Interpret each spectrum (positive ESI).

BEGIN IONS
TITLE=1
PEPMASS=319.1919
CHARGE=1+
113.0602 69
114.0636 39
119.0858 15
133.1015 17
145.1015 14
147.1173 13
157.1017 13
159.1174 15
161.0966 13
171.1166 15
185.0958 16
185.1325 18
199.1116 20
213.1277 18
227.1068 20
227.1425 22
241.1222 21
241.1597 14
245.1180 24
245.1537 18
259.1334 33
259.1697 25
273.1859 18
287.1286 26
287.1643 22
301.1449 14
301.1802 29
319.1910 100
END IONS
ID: The ion is C19H27O4+. (p = 1.00). tR 5.2 min.
Peak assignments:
  319.1910 precursor
  301.1802 C19H25O3+ (loss of H2O)
  287.1643 C18H23O3+ (loss of CH4O)
  273.1859 C18H25O2+ (loss of CH2O2)
  259.1697 C17H23O2+ (loss of C2H4O2)
  259.1334 C16H19O3+ (loss of C3H8O)
  245.1537 C16H21O2+ (loss of C3H6O2)
  245.1180 C15H17O3+ (loss of C4H10O)
  241.1597 C17H21O+ (loss of C2H6O3)
  213.1277 C15H17O+
  185.1325 C14H17+
  161.0966 C11H13O+
  159.1174 C12H15+
  157.1017 C12H13+
  147.1173 C11H15+
  145.1015 C11H13+
  133.1015 C10H13+
  119.0858 C9H11+
  113.0602 C6H9O2+

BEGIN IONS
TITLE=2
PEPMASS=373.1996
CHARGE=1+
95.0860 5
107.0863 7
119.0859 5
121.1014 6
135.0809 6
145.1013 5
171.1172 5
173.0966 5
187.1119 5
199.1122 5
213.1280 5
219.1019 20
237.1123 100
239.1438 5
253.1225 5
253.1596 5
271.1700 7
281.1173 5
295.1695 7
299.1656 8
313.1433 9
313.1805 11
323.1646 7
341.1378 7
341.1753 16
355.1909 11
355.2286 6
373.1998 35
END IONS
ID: The ion is C22H29O5+. (p = 1.00). tR 5.2 min.
Peak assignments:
  373.1998 precursor
  355.1909 C22H27O4+ (loss of H2O)
  341.1753 C21H25O4+ (loss of CH4O)
  323.1646 C21H23O3+ (loss of CH6O2)
  313.1805 C20H25O3+ (loss of C2H4O2)
  299.1656 C19H23O3+ (loss of C3H6O2)
  295.1695 C20H23O2+ (loss of C2H6O3)
  271.1700 C18H23O2+
  253.1596 C18H21O+
  253.1225 C17H17O2+
  239.1438 C17H19O+
  237.1123 C13H17O4+
  219.1019 C13H15O3+
  213.1280 C15H17O+
  199.1122 C14H15O+
  187.1119 C13H15O+
  173.0966 C12H13O+
  171.1172 C13H15+
  145.1013 C11H13+
  135.0809 C9H11O+
  121.1014 C9H13+
  119.0859 C9H11+
  107.0863 C8H11+
  95.0860 C7H11+

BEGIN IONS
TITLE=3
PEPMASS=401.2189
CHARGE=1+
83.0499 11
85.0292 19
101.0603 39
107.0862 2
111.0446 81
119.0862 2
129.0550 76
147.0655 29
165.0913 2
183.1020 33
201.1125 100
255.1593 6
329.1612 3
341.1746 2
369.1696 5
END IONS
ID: The ion is C20H33O8+. (p = 1.00). tR 5.3 min.
Peak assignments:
  255.1593 C14H23O4+
  201.1125 C10H17O4+
  183.1020 C10H15O3+
  147.0655 C6H11O4+
  129.0550 C6H9O3+
  111.0446 C6H7O2+
  101.0603 C5H9O2+
  85.0292 C4H5O2+
  83.0499 C5H7O+

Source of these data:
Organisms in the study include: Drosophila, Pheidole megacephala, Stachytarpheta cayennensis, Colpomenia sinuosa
Acquired on: Q Exactive
Sample metadata: material: seawater dissolved organic matter; extract: methanol (100%); method: C18 reverse phase, positive mode, Q Exactive; latitude and longitude as deposited: 21.63 N, 158.04 W
Data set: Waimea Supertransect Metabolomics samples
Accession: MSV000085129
